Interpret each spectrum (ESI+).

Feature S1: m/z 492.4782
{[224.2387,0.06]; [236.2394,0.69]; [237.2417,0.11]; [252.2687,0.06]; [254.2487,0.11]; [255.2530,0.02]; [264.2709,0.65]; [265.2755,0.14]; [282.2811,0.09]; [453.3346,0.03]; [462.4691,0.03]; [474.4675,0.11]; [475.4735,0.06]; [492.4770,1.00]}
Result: Ion formula C32H62NO2+; adduct and structure open. Estimated probability 1.00. It comes off at 9.2 min.
Fragment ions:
224.2387 = C15H30N+
236.2394 = C16H30N+
252.2687 = C17H34N+
254.2487 = C16H32NO+
264.2709 = C18H34N+
282.2811 = C18H36NO+
462.4691 = C31H60NO+ (CH2O lost)
474.4675 = C32H60NO+ (H2O lost)
492.4770 = C32H62NO2+ precursor

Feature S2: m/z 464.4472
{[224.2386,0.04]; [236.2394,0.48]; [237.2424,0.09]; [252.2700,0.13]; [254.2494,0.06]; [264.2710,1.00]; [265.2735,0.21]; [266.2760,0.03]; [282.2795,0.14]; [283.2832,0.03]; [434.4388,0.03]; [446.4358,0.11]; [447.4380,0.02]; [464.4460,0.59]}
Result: Ion formula C30H58NO2+; adduct and structure open. Estimated probability 1.00. It comes off at 8.7 min.
Fragment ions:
236.2394 = C16H30N+
252.2700 = C17H34N+
254.2494 = C16H32NO+
264.2710 = C18H34N+
282.2795 = C18H36NO+
446.4358 = C30H56NO+ (H2O lost)
464.4460 = C30H58NO2+ precursor

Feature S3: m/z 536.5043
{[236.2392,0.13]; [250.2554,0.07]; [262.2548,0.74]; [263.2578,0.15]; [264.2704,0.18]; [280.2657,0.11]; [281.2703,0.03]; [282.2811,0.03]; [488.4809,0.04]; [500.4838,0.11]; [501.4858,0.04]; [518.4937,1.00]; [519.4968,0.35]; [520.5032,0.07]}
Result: Ion C34H66NO3+, likely [M+H]+ of C34H65NO3; structure open. Estimated probability 1.00. It comes off at 9.3 min.
Fragment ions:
236.2392 = C16H30N+
250.2554 = C17H32N+
262.2548 = C18H32N+
264.2704 = C18H34N+
280.2657 = C18H34NO+
500.4838 = C34H62NO+ (2 H2O lost)
518.4937 = C34H64NO2+ (H2O lost)

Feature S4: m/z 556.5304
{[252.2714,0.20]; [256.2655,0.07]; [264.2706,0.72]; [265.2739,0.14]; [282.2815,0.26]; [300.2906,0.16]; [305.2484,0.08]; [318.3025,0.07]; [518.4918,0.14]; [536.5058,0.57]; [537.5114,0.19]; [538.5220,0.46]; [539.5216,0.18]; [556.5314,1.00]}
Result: Ion formula C34H70NO4+; adduct and structure open. Class: Sphingolipids. Estimated probability 1.00. It comes off at 9.4 min.
Fragment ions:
252.2714 = C17H34N+
256.2655 = C16H34NO+
264.2706 = C18H34N+
282.2815 = C18H36NO+
300.2906 = C18H38NO2+
305.2484 = C20H33O2+
318.3025 = C18H40NO3+
538.5220 = C34H68NO3+ (H2O lost)
556.5314 = C34H70NO4+ precursor

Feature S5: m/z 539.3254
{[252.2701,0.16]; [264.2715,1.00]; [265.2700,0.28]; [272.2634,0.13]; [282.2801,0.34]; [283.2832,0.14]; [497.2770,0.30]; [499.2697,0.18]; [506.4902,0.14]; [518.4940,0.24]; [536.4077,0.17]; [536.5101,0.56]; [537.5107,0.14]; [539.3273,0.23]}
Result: No annotation. It comes off at 8.7 min.

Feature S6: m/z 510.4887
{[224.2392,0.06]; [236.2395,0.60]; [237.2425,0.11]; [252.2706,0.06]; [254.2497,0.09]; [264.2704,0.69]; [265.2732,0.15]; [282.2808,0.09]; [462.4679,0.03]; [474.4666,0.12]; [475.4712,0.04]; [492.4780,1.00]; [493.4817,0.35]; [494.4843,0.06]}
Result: Level 3: Cer 32:1;O2 | C32H63NO3 | [M+H]+. It comes off at 9.2 min.
Fragment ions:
224.2392 = C15H30N+
236.2395 = C16H30N+
252.2706 = C17H34N+
254.2497 = C16H32NO+
264.2704 = C18H34N+
282.2808 = C18H36NO+
474.4666 = C32H60NO+ (2 H2O lost)
492.4780 = C32H62NO2+ (H2O lost)

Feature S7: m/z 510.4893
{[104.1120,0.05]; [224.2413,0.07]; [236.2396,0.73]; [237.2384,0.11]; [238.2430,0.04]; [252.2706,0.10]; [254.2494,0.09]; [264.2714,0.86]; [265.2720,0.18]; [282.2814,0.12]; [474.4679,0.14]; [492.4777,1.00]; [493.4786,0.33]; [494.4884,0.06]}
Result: Fragments are those of a ceramide. Mass fits Cer 32:1;O2, C32H63NO3, as [M+H]+. It comes off at 9.1 min.
Fragment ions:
236.2396 = C16H30N+
252.2706 = C17H34N+
254.2494 = C16H32NO+
264.2714 = C18H34N+
282.2814 = C18H36NO+
474.4679 = C32H60NO+ (2 H2O lost)
492.4777 = C32H62NO2+ (H2O lost)

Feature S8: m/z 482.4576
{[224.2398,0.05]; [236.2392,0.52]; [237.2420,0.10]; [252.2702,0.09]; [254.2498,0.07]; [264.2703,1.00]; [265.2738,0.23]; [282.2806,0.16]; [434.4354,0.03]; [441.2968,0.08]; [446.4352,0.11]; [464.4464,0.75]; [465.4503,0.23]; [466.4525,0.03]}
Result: ceramide; Cer 30:1;O2; C30H59NO3; [M+H]+. Only the total of carbons and double bonds is known. It comes off at 8.7 min.
Fragment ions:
224.2398 = C15H30N+
236.2392 = C16H30N+
252.2702 = C17H34N+
254.2498 = C16H32NO+
264.2703 = C18H34N+
282.2806 = C18H36NO+
446.4352 = C30H56NO+ (2 H2O lost)
464.4464 = C30H58NO2+ (H2O lost)

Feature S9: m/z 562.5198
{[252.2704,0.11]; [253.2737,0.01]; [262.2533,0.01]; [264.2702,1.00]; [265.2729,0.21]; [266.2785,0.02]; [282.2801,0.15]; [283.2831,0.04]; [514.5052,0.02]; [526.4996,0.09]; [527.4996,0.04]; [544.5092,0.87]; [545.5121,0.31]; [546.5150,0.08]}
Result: [M+H]+ of Cer 18:1;O2/18:2, C36H67NO3 (rule-based lipid annotation). Double-bond positions are not determined. It comes off at 9.3 min.
Fragment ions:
252.2704 = C17H34N+
264.2702 = C18H34N+
282.2801 = C18H36NO+
526.4996 = C36H64NO+ (2 H2O lost)
544.5092 = C36H66NO2+ (H2O lost)

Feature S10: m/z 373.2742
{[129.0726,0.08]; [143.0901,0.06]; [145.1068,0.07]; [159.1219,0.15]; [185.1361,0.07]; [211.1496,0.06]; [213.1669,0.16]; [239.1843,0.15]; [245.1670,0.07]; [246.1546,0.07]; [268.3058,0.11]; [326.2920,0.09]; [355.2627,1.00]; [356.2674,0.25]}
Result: Ion formula C24H37O3+; adduct and structure open. Class: Steroids and steroid derivatives. Estimated probability 0.97. It comes off at 8.8 min.
Fragment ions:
211.1496 = C16H19+
213.1669 = C16H21+
355.2627 = C24H35O2+ (H2O lost)

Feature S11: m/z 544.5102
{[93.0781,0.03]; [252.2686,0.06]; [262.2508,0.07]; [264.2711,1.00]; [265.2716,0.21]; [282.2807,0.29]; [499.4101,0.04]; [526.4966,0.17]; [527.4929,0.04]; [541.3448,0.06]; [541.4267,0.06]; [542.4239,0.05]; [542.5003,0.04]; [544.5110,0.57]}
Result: Best ion formula, uncertain: C36H66NO2+. Estimated probability 0.76. It comes off at 9.3 min.
Fragment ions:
252.2686 = C17H34N+
264.2711 = C18H34N+
282.2807 = C18H36NO+
526.4966 = C36H64NO+ (H2O lost)
544.5110 = C36H66NO2+ precursor

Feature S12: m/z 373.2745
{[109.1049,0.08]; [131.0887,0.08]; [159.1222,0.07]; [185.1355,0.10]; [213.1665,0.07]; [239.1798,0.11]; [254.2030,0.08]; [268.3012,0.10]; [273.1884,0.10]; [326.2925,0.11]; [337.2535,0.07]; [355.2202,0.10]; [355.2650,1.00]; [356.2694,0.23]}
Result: Ion formula C24H37O3+; adduct and structure open. Estimated probability 1.00. It comes off at 8.8 min.
Fragment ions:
213.1665 = C16H21+
239.1798 = C18H23+
273.1884 = C18H25O2+
337.2535 = C24H33O+ (2 H2O lost)
355.2650 = C24H35O2+ (H2O lost)

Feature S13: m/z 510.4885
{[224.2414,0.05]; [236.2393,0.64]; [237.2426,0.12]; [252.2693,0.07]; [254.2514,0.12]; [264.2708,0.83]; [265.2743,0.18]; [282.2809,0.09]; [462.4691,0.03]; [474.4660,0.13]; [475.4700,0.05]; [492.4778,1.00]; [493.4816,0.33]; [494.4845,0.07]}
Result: ceramide; Cer 32:1;O2; C32H63NO3; [M+H]+. It comes off at 9.2 min.
Fragment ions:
236.2393 = C16H30N+
252.2693 = C17H34N+
254.2514 = C16H32NO+
264.2708 = C18H34N+
282.2809 = C18H36NO+
474.4660 = C32H60NO+ (2 H2O lost)
492.4778 = C32H62NO2+ (H2O lost)

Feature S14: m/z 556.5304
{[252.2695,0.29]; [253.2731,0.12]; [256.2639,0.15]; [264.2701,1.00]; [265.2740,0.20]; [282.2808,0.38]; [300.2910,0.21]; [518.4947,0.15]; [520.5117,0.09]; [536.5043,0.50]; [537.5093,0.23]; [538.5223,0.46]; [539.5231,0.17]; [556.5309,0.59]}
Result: Ion formula C34H70NO4+; adduct and structure open. Class: Sphingolipids. Estimated probability 1.00. It comes off at 9.4 min.
Fragment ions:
252.2695 = C17H34N+
256.2639 = C16H34NO+
264.2701 = C18H34N+
282.2808 = C18H36NO+
300.2910 = C18H38NO2+
520.5117 = C34H66NO2+ (2 H2O lost)
538.5223 = C34H68NO3+ (H2O lost)
556.5309 = C34H70NO4+ precursor

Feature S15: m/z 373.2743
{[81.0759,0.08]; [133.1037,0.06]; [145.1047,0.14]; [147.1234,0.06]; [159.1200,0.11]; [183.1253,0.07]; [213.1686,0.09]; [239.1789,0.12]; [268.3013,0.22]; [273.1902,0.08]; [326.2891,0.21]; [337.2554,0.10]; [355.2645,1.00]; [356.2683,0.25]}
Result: Ion formula C24H37O3+; adduct and structure open. Class: Steroids and steroid derivatives. Estimated probability 0.99. It comes off at 8.3 min.
Fragment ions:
239.1789 = C18H23+
337.2554 = C24H33O+ (2 H2O lost)
355.2645 = C24H35O2+ (H2O lost)

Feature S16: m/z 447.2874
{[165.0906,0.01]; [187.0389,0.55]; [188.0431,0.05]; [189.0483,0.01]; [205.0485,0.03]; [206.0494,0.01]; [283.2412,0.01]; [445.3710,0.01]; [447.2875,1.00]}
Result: Ion C28H40NaO3+, likely [M+Na]+ of C28H40O3; structure open. Estimated probability 0.91. It comes off at 8.1 min.

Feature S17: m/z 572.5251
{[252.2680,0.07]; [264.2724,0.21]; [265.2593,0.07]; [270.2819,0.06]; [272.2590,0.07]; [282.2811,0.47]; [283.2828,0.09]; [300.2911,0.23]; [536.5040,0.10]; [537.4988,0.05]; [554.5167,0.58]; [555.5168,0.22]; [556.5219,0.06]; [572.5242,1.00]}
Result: Ion C34H70NO5+, likely [M+H]+ of C34H69NO5; structure open. Estimated probability 0.97. It comes off at 9.1 min.
Fragment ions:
252.2680 = C17H34N+
264.2724 = C18H34N+
270.2819 = C17H36NO+
272.2590 = C16H34NO2+
282.2811 = C18H36NO+
300.2911 = C18H38NO2+
536.5040 = C34H66NO3+ (2 H2O lost)
554.5167 = C34H68NO4+ (H2O lost)
572.5242 = C34H70NO5+ precursor

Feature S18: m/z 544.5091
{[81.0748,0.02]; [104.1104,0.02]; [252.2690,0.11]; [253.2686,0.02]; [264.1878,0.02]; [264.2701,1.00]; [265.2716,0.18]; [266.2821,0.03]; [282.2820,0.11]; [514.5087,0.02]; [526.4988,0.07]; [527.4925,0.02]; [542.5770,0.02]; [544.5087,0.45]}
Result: Ion formula C36H66NO2+; adduct and structure open. Class: Sphingolipids. Estimated probability 0.98. It comes off at 9.3 min.
Fragment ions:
252.2690 = C17H34N+
264.2701 = C18H34N+
282.2820 = C18H36NO+
526.4988 = C36H64NO+ (H2O lost)
544.5087 = C36H66NO2+ precursor

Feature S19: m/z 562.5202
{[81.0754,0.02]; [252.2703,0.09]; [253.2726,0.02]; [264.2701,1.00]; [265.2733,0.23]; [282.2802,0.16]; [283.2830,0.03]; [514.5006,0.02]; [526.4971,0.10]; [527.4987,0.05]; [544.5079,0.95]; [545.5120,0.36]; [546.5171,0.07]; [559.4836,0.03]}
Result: Fragments are those of a ceramide. Mass fits Cer 18:1;O2/18:2, C36H67NO3, as [M+H]+. It comes off at 9.4 min.
Fragment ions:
252.2703 = C17H34N+
264.2701 = C18H34N+
282.2802 = C18H36NO+
526.4971 = C36H64NO+ (2 H2O lost)
544.5079 = C36H66NO2+ (H2O lost)

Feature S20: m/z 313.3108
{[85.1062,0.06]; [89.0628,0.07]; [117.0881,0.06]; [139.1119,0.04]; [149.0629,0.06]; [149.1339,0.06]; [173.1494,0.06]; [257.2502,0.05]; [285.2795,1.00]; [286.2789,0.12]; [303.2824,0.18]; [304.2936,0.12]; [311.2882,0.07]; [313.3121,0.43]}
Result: Ion C20H41O2+, likely [M+H]+ of C20H40O2; structure open. Class: Fatty Acyls. Estimated probability 1.00. It comes off at 9.1 min.
Structure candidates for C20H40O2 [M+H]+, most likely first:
ethyl stearate, CCCCCCCCCCCCCCCCCC(=O)OCC 47%
none of these 53%
Fragment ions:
139.1119 = C9H15O+
149.1339 = C11H17+
257.2502 = C16H33O2+ (C4H8 lost)
285.2795 = C18H37O2+ (C2H4 lost)
313.3121 = C20H41O2+ precursor

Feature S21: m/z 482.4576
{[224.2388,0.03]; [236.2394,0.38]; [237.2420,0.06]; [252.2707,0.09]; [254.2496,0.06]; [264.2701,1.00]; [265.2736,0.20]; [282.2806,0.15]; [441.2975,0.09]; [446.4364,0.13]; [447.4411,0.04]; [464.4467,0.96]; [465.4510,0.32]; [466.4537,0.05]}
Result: Cer 30:1;O2, C30H59NO3, [M+H]+; ceramide by its class-specific fragments. It comes off at 8.7 min.
Fragment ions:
236.2394 = C16H30N+
252.2707 = C17H34N+
254.2496 = C16H32NO+
264.2701 = C18H34N+
282.2806 = C18H36NO+
446.4364 = C30H56NO+ (2 H2O lost)
464.4467 = C30H58NO2+ (H2O lost)

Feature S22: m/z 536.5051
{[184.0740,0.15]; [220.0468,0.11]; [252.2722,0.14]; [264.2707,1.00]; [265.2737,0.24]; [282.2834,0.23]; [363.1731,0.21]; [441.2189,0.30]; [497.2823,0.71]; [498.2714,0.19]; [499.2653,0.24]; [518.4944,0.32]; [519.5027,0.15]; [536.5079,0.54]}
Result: Head-group and chain ions give ceramide: Cer 18:1;O2/16:1, C34H65NO3, [M+H]+. It comes off at 8.7 min.
Fragment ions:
252.2722 = C17H34N+
264.2707 = C18H34N+
282.2834 = C18H36NO+
518.4944 = C34H64NO2+ (H2O lost)
536.5079 = C34H66NO3+ precursor

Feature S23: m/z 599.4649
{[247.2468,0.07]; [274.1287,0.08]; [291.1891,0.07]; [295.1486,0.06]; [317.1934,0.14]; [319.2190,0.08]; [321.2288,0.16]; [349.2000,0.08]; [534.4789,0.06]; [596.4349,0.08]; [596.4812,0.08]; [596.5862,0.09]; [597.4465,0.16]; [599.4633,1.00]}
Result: Not annotated. It comes off at 9.3 min.

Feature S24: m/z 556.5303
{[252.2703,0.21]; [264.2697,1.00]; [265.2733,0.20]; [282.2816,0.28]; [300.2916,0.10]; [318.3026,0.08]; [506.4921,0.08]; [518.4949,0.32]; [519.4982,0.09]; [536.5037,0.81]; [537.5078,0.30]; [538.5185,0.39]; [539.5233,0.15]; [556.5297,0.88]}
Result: Ion formula C34H70NO4+; adduct and structure open. Estimated probability 1.00. It comes off at 9.4 min.
Fragment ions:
252.2703 = C17H34N+
264.2697 = C18H34N+
282.2816 = C18H36NO+
300.2916 = C18H38NO2+
318.3026 = C18H40NO3+
506.4921 = C33H64NO2+ (CH6O2 lost)
538.5185 = C34H68NO3+ (H2O lost)
556.5297 = C34H70NO4+ precursor

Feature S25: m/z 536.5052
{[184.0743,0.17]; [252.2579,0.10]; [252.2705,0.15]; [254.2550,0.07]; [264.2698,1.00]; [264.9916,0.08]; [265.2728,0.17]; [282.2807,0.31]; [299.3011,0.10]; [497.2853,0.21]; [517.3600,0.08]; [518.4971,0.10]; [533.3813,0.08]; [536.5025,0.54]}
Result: Lipid: Cer 18:1;O2/16:1 (C34H65NO3, [M+H]+). It comes off at 8.7 min.
Fragment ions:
252.2705 = C17H34N+
264.2698 = C18H34N+
282.2807 = C18H36NO+
518.4971 = C34H64NO2+ (H2O lost)
536.5025 = C34H66NO3+ precursor

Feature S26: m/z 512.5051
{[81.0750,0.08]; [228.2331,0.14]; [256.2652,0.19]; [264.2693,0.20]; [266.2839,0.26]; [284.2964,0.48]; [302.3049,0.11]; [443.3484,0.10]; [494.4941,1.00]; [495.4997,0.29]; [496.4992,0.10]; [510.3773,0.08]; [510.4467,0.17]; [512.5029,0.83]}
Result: C32H65NO3, [M+H]+: Cer 32:0;O2 or an isomer (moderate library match). Sum composition; the individual chains are not resolved. It comes off at 9.4 min.
Fragment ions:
228.2331 = C14H30NO+
256.2652 = C16H34NO+
266.2839 = C18H36N+
284.2964 = C18H38NO+
302.3049 = C18H40NO2+
494.4941 = C32H64NO2+ (H2O lost)
512.5029 = C32H66NO3+ precursor

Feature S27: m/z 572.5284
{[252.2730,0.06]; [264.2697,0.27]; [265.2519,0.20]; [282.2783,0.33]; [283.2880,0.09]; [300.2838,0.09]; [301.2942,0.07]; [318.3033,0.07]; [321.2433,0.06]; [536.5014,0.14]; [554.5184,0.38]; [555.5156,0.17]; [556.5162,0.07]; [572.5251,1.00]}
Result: Ion C34H70NO5+, likely [M+H]+ of C34H69NO5; structure open. Estimated probability 0.93. It comes off at 9.1 min.
Fragment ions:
264.2697 = C18H34N+
265.2519 = C18H33O+
282.2783 = C18H36NO+
318.3033 = C18H40NO3+
554.5184 = C34H68NO4+ (H2O lost)
572.5251 = C34H70NO5+ precursor

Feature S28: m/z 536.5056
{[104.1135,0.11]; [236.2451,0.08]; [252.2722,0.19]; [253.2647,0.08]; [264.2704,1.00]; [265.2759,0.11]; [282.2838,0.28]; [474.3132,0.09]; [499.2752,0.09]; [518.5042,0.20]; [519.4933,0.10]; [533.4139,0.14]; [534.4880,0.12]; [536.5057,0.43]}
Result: [M+H]+ of Cer 18:1;O2/16:1, C34H65NO3 (rule-based lipid annotation). It comes off at 8.7 min.
Fragment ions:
252.2722 = C17H34N+
264.2704 = C18H34N+
536.5057 = C34H66NO3+ precursor

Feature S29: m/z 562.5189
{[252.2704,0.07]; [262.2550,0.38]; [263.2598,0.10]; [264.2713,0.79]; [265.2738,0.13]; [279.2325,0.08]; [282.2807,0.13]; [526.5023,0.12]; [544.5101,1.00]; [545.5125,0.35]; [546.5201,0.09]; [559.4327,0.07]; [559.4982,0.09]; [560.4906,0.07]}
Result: [M+H]+ of Cer 36:3;O2, C36H67NO3 (rule-based lipid annotation). Only the total of carbons and double bonds is known. It comes off at 9.3 min.
Fragment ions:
252.2704 = C17H34N+
262.2550 = C18H32N+
264.2713 = C18H34N+
279.2325 = C18H31O2+
282.2807 = C18H36NO+
526.5023 = C36H64NO+ (2 H2O lost)
544.5101 = C36H66NO2+ (H2O lost)

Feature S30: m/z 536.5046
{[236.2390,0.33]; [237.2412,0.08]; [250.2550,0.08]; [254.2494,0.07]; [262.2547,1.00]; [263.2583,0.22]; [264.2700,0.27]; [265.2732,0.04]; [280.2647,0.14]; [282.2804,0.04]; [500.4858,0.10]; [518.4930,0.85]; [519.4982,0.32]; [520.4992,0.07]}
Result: Ion C34H66NO3+, likely [M+H]+ of C34H65NO3; structure open. Estimated probability 0.99. It comes off at 9.2 min.
Fragment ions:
236.2390 = C16H30N+
250.2550 = C17H32N+
254.2494 = C16H32NO+
262.2547 = C18H32N+
264.2700 = C18H34N+
280.2647 = C18H34NO+
282.2804 = C18H36NO+
500.4858 = C34H62NO+ (2 H2O lost)
518.4930 = C34H64NO2+ (H2O lost)

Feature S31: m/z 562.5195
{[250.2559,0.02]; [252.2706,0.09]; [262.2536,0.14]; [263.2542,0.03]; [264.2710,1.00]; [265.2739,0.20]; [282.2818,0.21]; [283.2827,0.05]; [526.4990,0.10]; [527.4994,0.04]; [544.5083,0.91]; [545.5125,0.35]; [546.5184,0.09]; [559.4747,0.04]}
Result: Head-group and chain ions give ceramide: Cer 18:1;O2/18:2, C36H67NO3, [M+H]+. Double-bond positions are not determined. It comes off at 9.3 min.
Fragment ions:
252.2706 = C17H34N+
262.2536 = C18H32N+
264.2710 = C18H34N+
282.2818 = C18H36NO+
526.4990 = C36H64NO+ (2 H2O lost)
544.5083 = C36H66NO2+ (H2O lost)

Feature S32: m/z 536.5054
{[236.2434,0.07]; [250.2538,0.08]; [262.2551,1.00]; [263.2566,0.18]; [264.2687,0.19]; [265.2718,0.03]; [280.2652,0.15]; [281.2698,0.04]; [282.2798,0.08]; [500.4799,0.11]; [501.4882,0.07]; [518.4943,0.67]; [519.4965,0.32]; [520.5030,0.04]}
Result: Ion C34H66NO3+, likely [M+H]+ of C34H65NO3; structure open. Estimated probability 0.99. It comes off at 9.3 min.
Fragment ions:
250.2538 = C17H32N+
262.2551 = C18H32N+
264.2687 = C18H34N+
280.2652 = C18H34NO+
282.2798 = C18H36NO+
518.4943 = C34H64NO2+ (H2O lost)

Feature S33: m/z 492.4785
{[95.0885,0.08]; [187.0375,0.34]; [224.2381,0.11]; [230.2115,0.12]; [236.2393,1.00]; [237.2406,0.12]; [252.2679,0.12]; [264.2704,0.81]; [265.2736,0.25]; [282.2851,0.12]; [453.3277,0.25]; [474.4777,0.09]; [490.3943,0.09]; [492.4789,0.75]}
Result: Best ion formula, uncertain: C32H62NO2+. Estimated probability 0.82. It comes off at 9.2 min.
Fragment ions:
224.2381 = C15H30N+
230.2115 = C13H28NO2+
236.2393 = C16H30N+
252.2679 = C17H34N+
264.2704 = C18H34N+
492.4789 = C32H62NO2+ precursor

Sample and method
Source: Homo sapiens
Mass spectrometer: impact
Clinical group: healthy
Material: feces
Time: day 2
Extract: ethanol-water (9:1)
Method: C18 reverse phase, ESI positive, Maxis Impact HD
Project: Malawi Legume Study
